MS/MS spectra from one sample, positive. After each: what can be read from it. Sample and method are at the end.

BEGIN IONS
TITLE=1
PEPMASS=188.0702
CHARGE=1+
188.070 100 C11H10NO2+ precursor
160.075 76 C10H10NO+ (CO lost)
132.080 32 C9H10N+ (C2O2 lost)
146.060 7 C9H8NO+ (C2H2O lost)
117.057 7
88.021 4
91.054 3
167.054 3
END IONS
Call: Ion formula C11H10NO2+; adduct and structure open. tR 664 s.

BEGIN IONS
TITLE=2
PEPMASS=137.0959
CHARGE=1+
137.096 100 C9H13O+ precursor
81.070 95 C6H9+ (C3H4O lost)
95.085 93 C7H11+ (C2H2O lost)
67.054 33 C5H7+ (C4H6O lost)
109.101 31 C8H13+ (CO lost)
109.065 22 C7H9O+ (C2H4 lost)
91.054 21 C7H7+ (C2H6O lost)
93.070 20 C7H9+ (C2H4O lost)
119.085 17 C9H11+ (H2O lost)
57.070 13 C4H9+ (C5H4O lost)
95.049 12 C6H7O+ (C3H6 lost)
79.054 9 C6H7+ (C3H6O lost)
69.070 8 C5H9+ (C4H4O lost)
119.049 6
69.034 4 C4H5O+ (C5H8 lost)
81.034 4 C5H5O+ (C4H8 lost)
55.054 3 C4H7+ (C5H6O lost)
55.018 3 C3H3O+ (C6H10 lost)
END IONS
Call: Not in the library, but it fragments like Myrtenal (CC1(C)C2CC=C(C=O)C1C2) offset by -14.0157 = -CH2. So [M+H]+ of C9H12O. Likely change: one CH2 fewer (demethylated form or lower homolog). Treat the relationship as a lead only. tR 658 s.

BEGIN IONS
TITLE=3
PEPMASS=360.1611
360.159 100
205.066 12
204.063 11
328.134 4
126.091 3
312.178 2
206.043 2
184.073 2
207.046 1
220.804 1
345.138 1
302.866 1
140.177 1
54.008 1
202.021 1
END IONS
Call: Not annotated. tR 662 s.

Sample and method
Source: Homo sapiens
Sample: treatment: omnivore diet; extract: lyophilized; method: LC-MS/MS positive, data-dependent MS2 setting IE2; material: stool
Project: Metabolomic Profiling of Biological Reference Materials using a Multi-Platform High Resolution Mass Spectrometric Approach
